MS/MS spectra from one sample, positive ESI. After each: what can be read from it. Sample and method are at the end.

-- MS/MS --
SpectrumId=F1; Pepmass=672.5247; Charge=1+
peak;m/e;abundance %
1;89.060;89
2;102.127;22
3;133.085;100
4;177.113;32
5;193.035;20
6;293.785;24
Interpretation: The ion is C34H74NO11+. Class: Organooxygen compounds. tR 21.3 min. CE 30.
Peaks:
  89.060 C4H9O2+
  133.085 C6H13O3+

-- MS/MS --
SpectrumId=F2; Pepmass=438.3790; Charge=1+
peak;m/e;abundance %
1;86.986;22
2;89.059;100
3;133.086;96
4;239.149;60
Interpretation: The ion is C23H52NO6+. Class: Organooxygen compounds. tR 21.3 min. CE 30.
Candidates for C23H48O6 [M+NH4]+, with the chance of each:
  2-[2-[2-[2-(2-tridecoxyethoxy)ethoxy]ethoxy]ethoxy]ethanol, CCCCCCCCCCCCCOCCOCCOCCOCCOCCO 18%
  other 82%
Peaks:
  239.149 C10H23O6+ (C13H29N lost)

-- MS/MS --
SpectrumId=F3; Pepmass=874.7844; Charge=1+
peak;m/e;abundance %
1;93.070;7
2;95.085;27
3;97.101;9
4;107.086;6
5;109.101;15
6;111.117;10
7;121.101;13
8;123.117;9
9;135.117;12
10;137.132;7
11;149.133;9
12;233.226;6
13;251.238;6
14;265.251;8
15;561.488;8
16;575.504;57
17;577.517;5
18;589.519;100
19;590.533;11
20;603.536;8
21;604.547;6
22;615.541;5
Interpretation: Lipid: TG 52:3 (C55H100O6, [M+NH4]+). Sum composition; the individual chains are not resolved. tR 21.2 min. CE 30.
Peaks:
  93.070 C7H9+
  95.085 C7H11+
  97.101 C7H13+
  107.086 C8H11+
  109.101 C8H13+
  111.117 C8H15+
  121.101 C9H13+
  123.117 C9H15+
  135.117 C10H15+
  137.132 C10H17+
  149.133 C11H17+
  233.226 C17H29+
  575.504 C37H67O4+
  577.517 C37H69O4+
  589.519 C38H69O4+
  590.533 C34H72NO6+

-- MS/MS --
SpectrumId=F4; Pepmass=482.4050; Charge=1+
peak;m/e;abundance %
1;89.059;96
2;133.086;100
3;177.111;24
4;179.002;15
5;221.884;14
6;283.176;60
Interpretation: C25H56NO7+; most likely C25H52O7 as [M+NH4]+. No structure assigned. Class: Organooxygen compounds. tR 21.2 min. CE 30.
Candidates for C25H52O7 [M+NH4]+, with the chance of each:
  CCCCCCCCCCCCCOCCOCCOCCOCCOCCOCCO 28%
  CCCCCCCCCCCC(C)OCCOCCOCCOCCOCCOCCO (in silico) 6%
  other 66%

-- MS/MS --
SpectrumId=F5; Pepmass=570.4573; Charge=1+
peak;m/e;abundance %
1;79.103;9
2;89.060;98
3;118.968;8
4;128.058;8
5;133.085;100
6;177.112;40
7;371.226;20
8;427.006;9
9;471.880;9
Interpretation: C29H64NO9+; most likely C29H60O9 as [M+NH4]+. No structure assigned. Class: Organooxygen compounds. tR 21.3 min. CE 30.
Candidates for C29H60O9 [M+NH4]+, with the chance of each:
  CCCCCCCCCCCC(C)OCCOCCOCCOCCOCCOCCOCCOCCO 26%
  CCCCCCCCCCCCCOCCOCCOCCOCCOCCOCCOCCOCCO 14%
  CCCCCCCCCCC(CC)OCCOCCOCCOCCOCCOCCOCCOCCO (in silico) 4%
  CCCCCCC(CCCCCC)OCCOCCOCCOCCOCCOCCOCCOCCO (in silico) 3%
  other 53%
Peaks:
  89.060 C4H9O2+
  133.085 C6H13O3+
  177.112 C8H17O4+

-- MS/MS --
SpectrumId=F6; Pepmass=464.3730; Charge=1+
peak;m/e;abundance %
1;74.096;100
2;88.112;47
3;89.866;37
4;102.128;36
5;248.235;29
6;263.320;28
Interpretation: The ion is C28H50NO4+. tR 21.2 min. CE 30.
Peaks:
  74.096 C4H12N+
  88.112 C5H14N+
  102.128 C6H16N+

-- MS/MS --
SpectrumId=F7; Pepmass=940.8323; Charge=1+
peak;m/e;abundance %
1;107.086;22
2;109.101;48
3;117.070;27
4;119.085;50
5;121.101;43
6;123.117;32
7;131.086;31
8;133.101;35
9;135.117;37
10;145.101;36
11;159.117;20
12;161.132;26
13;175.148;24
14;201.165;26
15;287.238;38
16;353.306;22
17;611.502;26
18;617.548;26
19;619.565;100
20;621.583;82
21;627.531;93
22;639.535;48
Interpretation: The ion is C60H110NO6+. Class: Glycerolipids. tR 21.2 min. CE 30.
Peaks:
  107.086 C8H11+
  109.101 C8H13+
  117.070 C9H9+
  119.085 C9H11+
  121.101 C9H13+
  123.117 C9H15+
  131.086 C10H11+
  133.101 C10H13+
  135.117 C10H15+
  145.101 C11H13+
  159.117 C12H15+
  161.132 C12H17+
  175.148 C13H19+
  611.502 C40H67O4+
  617.548 C40H73O4+
  619.565 C40H75O4+
  621.583 C43H75NO+•
  639.535 C42H71O4+

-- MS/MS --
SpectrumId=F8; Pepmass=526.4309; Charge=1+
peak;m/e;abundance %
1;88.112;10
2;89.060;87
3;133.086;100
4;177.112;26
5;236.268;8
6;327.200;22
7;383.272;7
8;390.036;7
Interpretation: C27H60NO8+; most likely C27H56O8 as [M+NH4]+. No structure assigned. Class: Organooxygen compounds. tR 21.3 min. CE 30.
Candidates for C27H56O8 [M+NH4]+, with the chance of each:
  CCCCCCCCCCCCCOCCOCCOCCOCCOCCOCCOCCO 19%
  CCCCCCCCCCCC(C)OCCOCCOCCOCCOCCOCCOCCO (in silico) 10%
  other 71%
Peaks:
  327.200 C14H31O8+ (C13H29N lost)

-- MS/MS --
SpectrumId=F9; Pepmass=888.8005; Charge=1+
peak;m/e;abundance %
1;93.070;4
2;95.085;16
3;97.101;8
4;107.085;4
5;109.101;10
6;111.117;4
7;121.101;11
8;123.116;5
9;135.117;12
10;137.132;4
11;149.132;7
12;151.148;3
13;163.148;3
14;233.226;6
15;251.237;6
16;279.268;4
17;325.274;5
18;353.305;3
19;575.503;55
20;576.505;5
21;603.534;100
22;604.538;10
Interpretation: [M+NH4]+ of TG 53:3, C56H102O6 (rule-based lipid annotation). tR 21.2 min. CE 30.
Peaks:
  95.085 C7H11+
  97.101 C7H13+
  109.101 C8H13+
  111.117 C8H15+
  121.101 C9H13+
  123.116 C9H15+
  135.117 C10H15+
  149.132 C11H17+
  233.226 C17H29+
  251.237 C17H31O+
  325.274 C20H37O3+
  575.503 C37H67O4+
  603.534 C39H71O4+

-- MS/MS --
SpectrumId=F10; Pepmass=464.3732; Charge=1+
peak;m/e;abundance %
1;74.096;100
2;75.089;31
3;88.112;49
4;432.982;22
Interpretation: The ion is C28H50NO4+. tR 21.3 min. CE 30.
Peaks:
  74.096 C4H12N+
  88.112 C5H14N+

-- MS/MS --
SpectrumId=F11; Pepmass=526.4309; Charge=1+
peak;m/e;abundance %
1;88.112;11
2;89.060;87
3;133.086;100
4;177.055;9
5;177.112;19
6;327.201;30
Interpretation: C27H60NO8+; most likely C27H56O8 as [M+NH4]+. No structure assigned. Class: Organooxygen compounds. tR 21.2 min. CE 30.
Candidates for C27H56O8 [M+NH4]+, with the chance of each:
  CCCCCCCCCCCCCOCCOCCOCCOCCOCCOCCOCCO 19%
  CCCCCCCCCCCC(C)OCCOCCOCCOCCOCCOCCOCCO (in silico) 10%
  other 71%
Peaks:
  327.201 C14H31O8+ (C13H29N lost)

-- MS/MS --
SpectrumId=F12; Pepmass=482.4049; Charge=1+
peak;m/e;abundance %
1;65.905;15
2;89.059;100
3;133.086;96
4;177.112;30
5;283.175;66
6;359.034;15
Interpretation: C25H56NO7+; most likely C25H52O7 as [M+NH4]+. No structure assigned. Class: Organooxygen compounds. tR 21.1 min. CE 30.
Candidates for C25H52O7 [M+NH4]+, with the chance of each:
  CCCCCCCCCCCCCOCCOCCOCCOCCOCCOCCO 28%
  CCCCCCCCCCCC(C)OCCOCCOCCOCCOCCOCCO (in silico) 6%
  other 66%
Peaks:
  283.175 C12H27O7+ (C13H29N lost)

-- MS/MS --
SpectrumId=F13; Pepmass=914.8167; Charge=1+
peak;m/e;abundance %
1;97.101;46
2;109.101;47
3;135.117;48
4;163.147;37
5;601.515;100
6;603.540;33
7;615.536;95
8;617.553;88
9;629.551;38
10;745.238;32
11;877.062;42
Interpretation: triacylglycerol; TG 55:4; C58H104O6; [M+NH4]+. tR 21.3 min. CE 30.
Peaks:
  97.101 C7H13+
  109.101 C8H13+
  135.117 C10H15+
  163.147 C12H19+

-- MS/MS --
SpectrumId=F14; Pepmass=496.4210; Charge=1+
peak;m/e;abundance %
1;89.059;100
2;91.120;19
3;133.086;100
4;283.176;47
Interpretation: C26H58NO7+; most likely C26H54O7 as [M+NH4]+. No structure assigned. Class: Organooxygen compounds. tR 21.3 min. CE 30.
Candidates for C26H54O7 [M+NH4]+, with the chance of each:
  3,6,9,12,15,18-Hexaoxadotriacontan-1-ol, CCCCCCCCCCCCCCOCCOCCOCCOCCOCCOCCO 30%
  CCCCCCCCCCCCC(C)OCCOCCOCCOCCOCCOCCO (in silico) 7%
  other 63%
Peaks:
  283.176 C12H27O7+

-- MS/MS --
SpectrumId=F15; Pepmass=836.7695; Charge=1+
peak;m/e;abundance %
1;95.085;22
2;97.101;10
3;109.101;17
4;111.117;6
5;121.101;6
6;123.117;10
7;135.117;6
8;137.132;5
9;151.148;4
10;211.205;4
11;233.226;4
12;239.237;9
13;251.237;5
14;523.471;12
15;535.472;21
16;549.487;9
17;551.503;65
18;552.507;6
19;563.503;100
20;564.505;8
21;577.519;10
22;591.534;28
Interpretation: Lipid: TG 49:1 (C52H98O6, [M+NH4]+). tR 21.1 min. CE 30.
Peaks:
  95.085 C7H11+
  97.101 C7H13+
  109.101 C8H13+
  111.117 C8H15+
  121.101 C9H13+
  123.117 C9H15+
  135.117 C10H15+
  137.132 C10H17+
  211.205 C14H27O+
  239.237 C16H31O+
  251.237 C17H31O+
  523.471 C33H63O4+
  535.472 C34H63O4+
  549.487 C35H65O4+
  551.503 C35H67O4+
  563.503 C36H67O4+
  577.519 C37H69O4+
  591.534 C38H71O4+

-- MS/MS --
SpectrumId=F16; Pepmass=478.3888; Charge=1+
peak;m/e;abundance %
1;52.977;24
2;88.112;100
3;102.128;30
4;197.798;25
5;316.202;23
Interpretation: The ion is C29H52NO4+. Class: Steroids and steroid derivatives. tR 21.2 min. CE 30.
Peaks:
  88.112 C5H14N+
  102.128 C6H16N+

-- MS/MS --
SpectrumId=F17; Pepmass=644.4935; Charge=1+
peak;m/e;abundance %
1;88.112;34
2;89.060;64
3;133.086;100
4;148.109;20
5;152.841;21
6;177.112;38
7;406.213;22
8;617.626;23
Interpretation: The ion is C32H70NO11+. Class: Organooxygen compounds. tR 21.2 min. CE 30.
Peaks:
  89.060 C4H9O2+
  133.086 C6H13O3+
  177.112 C8H17O4+

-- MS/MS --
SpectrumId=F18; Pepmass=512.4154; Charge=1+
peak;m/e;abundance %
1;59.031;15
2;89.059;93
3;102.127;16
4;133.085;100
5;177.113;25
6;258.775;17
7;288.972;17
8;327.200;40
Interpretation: C26H58NO8+; most likely C26H54O8 as [M+NH4]+. No structure assigned. Class: Organooxygen compounds. tR 21.2 min. CE 30.
Candidates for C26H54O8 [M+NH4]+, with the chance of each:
  Dodecylheptaglycol, CCCCCCCCCCCCOCCOCCOCCOCCOCCOCCOCCO 30%
  CCCCCCCCCCC(C)OCCOCCOCCOCCOCCOCCOCCO (in silico) 5%
  other 65%
Peaks:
  89.059 C4H9O2+
  133.085 C6H13O3+
  327.200 C14H31O8+ (C12H27N lost)

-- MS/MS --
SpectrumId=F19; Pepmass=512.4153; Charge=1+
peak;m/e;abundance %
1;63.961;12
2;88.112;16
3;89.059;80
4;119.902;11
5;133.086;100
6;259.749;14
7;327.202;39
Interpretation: C26H58NO8+; most likely C26H54O8 as [M+NH4]+. No structure assigned. Class: Organooxygen compounds. tR 21.3 min. CE 30.
Candidates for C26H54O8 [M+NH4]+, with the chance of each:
  Dodecylheptaglycol, CCCCCCCCCCCCOCCOCCOCCOCCOCCOCCOCCO 30%
  CCCCCCCCCCC(C)OCCOCCOCCOCCOCCOCCOCCO (in silico) 5%
  other 65%
Peaks:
  89.059 C4H9O2+
  133.086 C6H13O3+
  327.202 C14H31O8+ (C12H27N lost)

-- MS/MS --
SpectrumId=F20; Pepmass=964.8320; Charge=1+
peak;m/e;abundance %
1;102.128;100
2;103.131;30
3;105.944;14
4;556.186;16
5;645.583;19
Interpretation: The ion is C60H111NNaO6+. This ion alone may not settle the call. tR 21.1 min. CE 30.
Peaks:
  102.128 C6H16N+

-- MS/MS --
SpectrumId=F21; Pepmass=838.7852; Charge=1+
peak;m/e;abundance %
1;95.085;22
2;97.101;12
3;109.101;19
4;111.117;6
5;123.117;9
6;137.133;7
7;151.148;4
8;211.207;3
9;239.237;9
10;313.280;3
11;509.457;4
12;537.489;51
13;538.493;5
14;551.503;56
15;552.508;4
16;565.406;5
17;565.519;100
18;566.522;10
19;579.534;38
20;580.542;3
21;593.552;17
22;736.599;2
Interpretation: triacylglycerol; TG 49:0; C52H100O6; [M+NH4]+. tR 21.3 min. CE 30.
Peaks:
  95.085 C7H11+
  97.101 C7H13+
  109.101 C8H13+
  111.117 C8H15+
  123.117 C9H15+
  137.133 C10H17+
  239.237 C16H31O+
  551.503 C35H67O4+
  565.519 C36H69O4+
  579.534 C37H71O4+

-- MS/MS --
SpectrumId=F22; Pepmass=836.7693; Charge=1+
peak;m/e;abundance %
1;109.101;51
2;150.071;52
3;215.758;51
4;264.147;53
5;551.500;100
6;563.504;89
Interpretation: Lipid: TG 49:1 (C52H98O6, [M+NH4]+). Sum composition; the individual chains are not resolved. tR 21.3 min. CE 30.
Peaks:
  109.101 C8H13+

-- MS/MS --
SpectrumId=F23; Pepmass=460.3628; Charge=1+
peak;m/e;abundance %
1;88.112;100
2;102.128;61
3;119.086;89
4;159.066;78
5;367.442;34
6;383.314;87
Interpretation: The ion is C25H50NO6+. tR 21.2 min. CE 30.
Peaks:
  119.086 C9H11+
  159.066 C7H11O4+
  383.314 C23H43O4+ (C2H7NO2 lost)

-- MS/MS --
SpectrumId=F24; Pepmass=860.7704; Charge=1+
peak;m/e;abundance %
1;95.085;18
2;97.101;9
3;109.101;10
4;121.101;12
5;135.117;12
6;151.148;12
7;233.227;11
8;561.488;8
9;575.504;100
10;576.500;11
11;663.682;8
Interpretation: C54H102NO6+; most likely C54H98O6 as [M+NH4]+. No structure assigned. Class: Glycerolipids. tR 21.2 min. CE 30.
Peaks:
  95.085 C7H11+
  97.101 C7H13+
  109.101 C8H13+
  121.101 C9H13+
  135.117 C10H15+
  151.148 C11H19+
  561.488 C36H65O4+
  575.504 C37H67O4+

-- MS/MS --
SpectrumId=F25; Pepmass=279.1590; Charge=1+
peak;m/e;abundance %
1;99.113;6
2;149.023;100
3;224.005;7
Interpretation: The ion is C16H23O4+. Class: Benzene and substituted derivatives. tR 21.2 min. CE 30.
Candidates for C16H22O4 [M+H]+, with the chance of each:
  Diisobutyl phthalate, CC(C)COC(=O)c1ccccc1C(=O)OCC(C)C 26%
  Dibutyl phthalate, CCCCOC(=O)c1ccccc1C(=O)OCCCC 6%
  Octyl hydrogen phthalate, CCCCCCCCOC(=O)c1ccccc1C(=O)O 5%
  other 63%
Peaks:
  149.023 C8H5O3+ (C8H18O lost)

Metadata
Instrument: Thermo Orbitrap ID-X Tribrid
Method: positive mode lipidomics, C18
Run type: pooled QC
Sample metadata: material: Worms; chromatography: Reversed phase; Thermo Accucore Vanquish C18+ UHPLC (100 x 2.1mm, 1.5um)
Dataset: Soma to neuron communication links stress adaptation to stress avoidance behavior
